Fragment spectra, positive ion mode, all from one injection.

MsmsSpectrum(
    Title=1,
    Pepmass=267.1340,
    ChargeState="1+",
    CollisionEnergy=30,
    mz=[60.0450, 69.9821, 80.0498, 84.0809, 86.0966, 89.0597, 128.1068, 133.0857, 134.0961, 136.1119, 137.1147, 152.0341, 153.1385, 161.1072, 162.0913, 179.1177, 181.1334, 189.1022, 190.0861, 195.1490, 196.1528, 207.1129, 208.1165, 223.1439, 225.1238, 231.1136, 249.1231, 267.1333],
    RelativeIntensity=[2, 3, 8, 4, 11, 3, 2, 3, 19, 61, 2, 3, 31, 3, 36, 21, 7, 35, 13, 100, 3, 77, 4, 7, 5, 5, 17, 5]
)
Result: Likely formula C13H18N2O4 ([M+H]+, ion C13H19N2O4+). (p = 0.97). Retention 8.1 min.
Assigned peaks: 80.0498 = C5H6N+; 84.0809 = C5H10N+; 86.0966 = C5H12N+; 134.0961 = C9H12N+; 136.1119 = C9H14N+; 153.1385 = C9H17N2+; 162.0913 = C10H12NO+; 179.1177 = C10H15N2O+; 181.1334 = C10H17N2O+; 189.1022 = C11H13N2O+; 190.0861 = C11H12NO2+; 195.1490 = C11H19N2O+; 207.1129 = C11H15N2O2+; 223.1439 = C12H19N2O2+; 225.1238 = C11H17N2O3+; 231.1136 = C13H15N2O2+; 249.1231 = C13H17N2O3+; 267.1333 = C13H19N2O4+ precursor
Possible structures for C13H18N2O4 [M+H]+ (probability): CC(=O)NCCCCCn1c(C=O)ccc1C(=O)O (in silico): 13%; CC(=O)NCCCCC1=C(C(=O)O)N2C(=O)CC2C1: 4%; CC(=O)NCCCCCn1cccc1C(=O)C(=O)O (in silico): 3%; something else: 80%

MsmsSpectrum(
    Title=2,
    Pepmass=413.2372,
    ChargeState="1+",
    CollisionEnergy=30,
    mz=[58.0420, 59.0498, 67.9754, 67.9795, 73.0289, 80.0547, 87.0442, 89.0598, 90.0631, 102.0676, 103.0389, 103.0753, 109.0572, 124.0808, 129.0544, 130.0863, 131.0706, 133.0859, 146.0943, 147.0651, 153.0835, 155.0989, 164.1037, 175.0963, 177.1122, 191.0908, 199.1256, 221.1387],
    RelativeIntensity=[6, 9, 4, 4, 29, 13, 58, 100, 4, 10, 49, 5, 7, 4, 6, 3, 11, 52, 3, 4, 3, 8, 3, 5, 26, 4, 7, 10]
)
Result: Likely formula C18H36O10 ([M+H]+, ion C18H37O10+). (p = 0.91). Retention 8.2 min.
Assigned peaks: 59.0498 = C3H7O+; 73.0289 = C3H5O2+; 87.0442 = C4H7O2+; 89.0598 = C4H9O2+; 103.0389 = C4H7O3+; 103.0753 = C5H11O2+; 129.0544 = C6H9O3+; 131.0706 = C6H11O3+; 133.0859 = C6H13O3+; 147.0651 = C6H11O4+; 175.0963 = C8H15O4+; 177.1122 = C8H17O4+; 191.0908 = C8H15O5+; 221.1387 = C10H21O5+
Possible structures for C18H36O10 [M+H]+ (probability): CCOC(=O)COCCOCCOCCOCCOCCOCCOCCO: 6%; COC(=O)CCOCCOCCOCCOCCOCCOCCOCCO: 4%; OCCOCCOC=COCCOCCOCCOCCOCCOCCO (in silico): 3%; something else: 87%

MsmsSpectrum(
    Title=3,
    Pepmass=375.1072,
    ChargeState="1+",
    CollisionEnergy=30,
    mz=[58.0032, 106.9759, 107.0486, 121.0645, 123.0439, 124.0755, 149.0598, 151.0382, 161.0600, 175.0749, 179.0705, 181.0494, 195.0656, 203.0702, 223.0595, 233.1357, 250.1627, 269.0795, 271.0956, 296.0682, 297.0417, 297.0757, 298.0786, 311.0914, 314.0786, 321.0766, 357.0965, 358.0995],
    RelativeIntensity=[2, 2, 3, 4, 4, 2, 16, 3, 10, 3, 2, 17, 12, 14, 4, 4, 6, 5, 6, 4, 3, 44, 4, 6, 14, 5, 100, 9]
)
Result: Likely formula C19H18O8 ([M+H]+, ion C19H19O8+). (p = 0.87). Retention 8.2 min.
Assigned peaks: 149.0598 = C9H9O2+; 161.0600 = C10H9O2+; 181.0494 = C9H9O4+; 195.0656 = C10H11O4+; 203.0702 = C12H11O3+; 271.0956 = C16H15O4+; 297.0757 = C17H13O5+; 311.0914 = C18H15O5+; 314.0786 = C17H14O6+•; 321.0766 = C19H13O5+; 357.0965 = C19H17O7+

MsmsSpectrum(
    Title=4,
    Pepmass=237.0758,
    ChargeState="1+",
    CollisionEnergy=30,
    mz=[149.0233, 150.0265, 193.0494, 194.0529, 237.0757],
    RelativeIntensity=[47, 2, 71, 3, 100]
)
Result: Ion formula C12H13O5+; adduct and structure open. (p = 0.99). Retention 8.1 min.
Assigned peaks: 149.0233 = C8H5O3+; 193.0494 = C10H9O4+; 237.0757 = C12H13O5+ precursor

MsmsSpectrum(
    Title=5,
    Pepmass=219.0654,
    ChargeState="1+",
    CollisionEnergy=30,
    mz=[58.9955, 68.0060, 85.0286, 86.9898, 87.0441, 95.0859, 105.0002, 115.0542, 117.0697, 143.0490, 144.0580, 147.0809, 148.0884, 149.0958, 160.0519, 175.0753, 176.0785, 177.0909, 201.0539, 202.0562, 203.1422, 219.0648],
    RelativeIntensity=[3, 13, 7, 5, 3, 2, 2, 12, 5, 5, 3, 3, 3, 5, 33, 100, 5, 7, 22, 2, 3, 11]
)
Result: Ion formula C12H11O4+; adduct and structure open. (p = 1.00). Retention 8.2 min.
Assigned peaks: 85.0286 = C4H5O2+; 115.0542 = C9H7+; 117.0697 = C9H9+; 143.0490 = C10H7O+; 160.0519 = C10H8O2+•; 175.0753 = C11H11O2+; 201.0539 = C12H9O3+; 219.0648 = C12H11O4+ precursor

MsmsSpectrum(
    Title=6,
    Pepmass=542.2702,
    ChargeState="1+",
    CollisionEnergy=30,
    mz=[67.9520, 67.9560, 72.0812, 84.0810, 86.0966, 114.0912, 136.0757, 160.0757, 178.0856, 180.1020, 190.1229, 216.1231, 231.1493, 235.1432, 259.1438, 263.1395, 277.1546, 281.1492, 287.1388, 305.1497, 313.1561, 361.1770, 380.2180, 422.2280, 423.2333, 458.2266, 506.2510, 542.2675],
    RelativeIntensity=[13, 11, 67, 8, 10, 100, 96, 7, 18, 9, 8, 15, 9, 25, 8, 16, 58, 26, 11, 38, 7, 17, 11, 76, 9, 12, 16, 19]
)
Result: Likely formula C25H39N3O10 ([M+H]+, ion C25H40N3O10+). (p = 0.90). Retention 8.1 min.
Assigned peaks: 72.0812 = C4H10N+; 84.0810 = C5H10N+; 86.0966 = C5H12N+; 114.0912 = C6H12NO+; 136.0757 = C8H10NO+; 160.0757 = C10H10NO+; 178.0856 = C10H12NO2+; 180.1020 = C10H14NO2+; 190.1229 = C12H16NO+; 216.1231 = C10H18NO4+; 231.1493 = C14H19N2O+; 235.1432 = C13H19N2O2+; 259.1438 = C15H19N2O2+; 263.1395 = C14H19N2O3+; 277.1546 = C15H21N2O3+; 281.1492 = C14H21N2O4+; 287.1388 = C16H19N2O3+; 305.1497 = C16H21N2O4+; 361.1770 = C19H25N2O5+; 380.2180 = C19H30N3O5+; 422.2280 = C21H32N3O6+; 506.2510 = C25H36N3O8+; 542.2675 = C25H40N3O10+ precursor
Possible structures for C25H39N3O10 [M+H]+ (probability): CC(C)C(NC(=O)C(Cc1ccc(O)cc1)NC(=O)C(NC1OC(CO)C(O)C(O)C1O)C(C)C)C(=O)O (in silico): 15%; something else: 85%

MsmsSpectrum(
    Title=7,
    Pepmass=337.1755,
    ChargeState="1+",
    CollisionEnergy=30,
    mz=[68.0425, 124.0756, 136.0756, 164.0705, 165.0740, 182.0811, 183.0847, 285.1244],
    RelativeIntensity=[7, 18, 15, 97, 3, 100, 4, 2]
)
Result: Ion C17H25N2O5+; neutral C17H24N2O5, RDBE 7; structure open. Retention 8.2 min.
Assigned peaks: 124.0756 = C7H10NO+; 136.0756 = C8H10NO+; 164.0705 = C9H10NO2+; 182.0811 = C9H12NO3+

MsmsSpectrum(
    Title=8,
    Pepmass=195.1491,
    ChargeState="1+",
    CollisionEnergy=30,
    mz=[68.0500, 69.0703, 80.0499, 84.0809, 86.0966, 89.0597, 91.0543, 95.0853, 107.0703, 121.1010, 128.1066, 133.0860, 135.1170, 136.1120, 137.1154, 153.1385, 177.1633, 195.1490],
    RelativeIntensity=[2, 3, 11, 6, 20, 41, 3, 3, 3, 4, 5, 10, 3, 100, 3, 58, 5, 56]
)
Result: Ion formula C11H19N2O+; adduct and structure open. (p = 0.99). Retention 8.2 min.
Assigned peaks: 80.0499 = C5H6N+; 84.0809 = C5H10N+; 86.0966 = C5H12N+; 128.1066 = C7H14NO+; 136.1120 = C9H14N+; 153.1385 = C9H17N2+; 195.1490 = C11H19N2O+ precursor

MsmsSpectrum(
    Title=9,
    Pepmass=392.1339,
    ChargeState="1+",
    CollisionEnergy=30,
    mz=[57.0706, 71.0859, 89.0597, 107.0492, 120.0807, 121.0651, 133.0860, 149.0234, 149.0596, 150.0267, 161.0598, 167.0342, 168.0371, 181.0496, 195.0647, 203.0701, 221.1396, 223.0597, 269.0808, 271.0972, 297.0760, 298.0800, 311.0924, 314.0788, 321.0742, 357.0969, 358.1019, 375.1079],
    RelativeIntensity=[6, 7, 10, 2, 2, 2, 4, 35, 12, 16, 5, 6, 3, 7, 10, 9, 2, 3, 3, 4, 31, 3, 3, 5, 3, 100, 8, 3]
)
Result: Likely formula C19H18O8 ([M+NH4]+, ion C19H22NO8+). (p = 0.92). Retention 8.2 min.
Assigned peaks: 57.0706 = C4H9+; 71.0859 = C5H11+; 89.0597 = C4H9O2+; 133.0860 = C6H13O3+; 149.0234 = C8H5O3+; 149.0596 = C9H9O2+; 161.0598 = C10H9O2+; 167.0342 = C8H7O4+; 181.0496 = C9H9O4+; 195.0647 = C10H11O4+; 203.0701 = C12H11O3+; 297.0760 = C17H13O5+; 357.0969 = C19H17O7+

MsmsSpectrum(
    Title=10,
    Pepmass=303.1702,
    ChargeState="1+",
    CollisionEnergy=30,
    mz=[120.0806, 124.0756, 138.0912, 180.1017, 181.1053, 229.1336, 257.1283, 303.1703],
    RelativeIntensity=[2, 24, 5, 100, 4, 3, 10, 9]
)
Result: Ion formula probably C17H23N2O3+. (p = 0.53). Retention 8.2 min.
Assigned peaks: 124.0756 = C7H10NO+; 138.0912 = C8H12NO+; 180.1017 = C10H14NO2+; 257.1283 = C15H17N2O2+; 303.1703 = C17H23N2O3+ precursor

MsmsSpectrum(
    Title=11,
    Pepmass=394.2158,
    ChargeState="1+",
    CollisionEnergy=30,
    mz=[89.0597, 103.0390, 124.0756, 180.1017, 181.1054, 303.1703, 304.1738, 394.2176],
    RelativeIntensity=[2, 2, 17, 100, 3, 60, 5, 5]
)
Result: Level 4: C20H31N3O3S | [M+H]+. Retention 8.1 min.
Assigned peaks: 124.0756 = C7H10NO+; 180.1017 = C10H14NO2+; 303.1703 = C17H23N2O3+; 394.2176 = C20H32N3O3S+ precursor

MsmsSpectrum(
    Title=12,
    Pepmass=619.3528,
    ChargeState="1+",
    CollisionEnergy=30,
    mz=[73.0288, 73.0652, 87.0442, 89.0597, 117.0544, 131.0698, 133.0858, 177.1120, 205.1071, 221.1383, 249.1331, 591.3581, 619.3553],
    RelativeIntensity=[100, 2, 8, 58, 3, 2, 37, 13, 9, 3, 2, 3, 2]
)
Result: Likely formula C27H54O15 ([M+H]+, ion C27H55O15+). (p = 0.94). Retention 8.1 min.
Assigned peaks: 73.0288 = C3H5O2+; 87.0442 = C4H7O2+; 89.0597 = C4H9O2+; 133.0858 = C6H13O3+; 177.1120 = C8H17O4+; 205.1071 = C9H17O5+; 619.3553 = C27H55O15+ precursor
Possible structures for C27H54O15 [M+H]+ (probability): O=COCCOCCOCCOCCOCCOCCOCCOCCOCCOCCOCCOCCOCCO (in silico): 15%; O=C(O)CCOCCOCCOCCOCCOCCOCCOCCOCCOCCOCCOCCOCCO: 9%; something else: 76%

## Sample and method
Acquired on: Thermo Scientific Q Exactive Plus
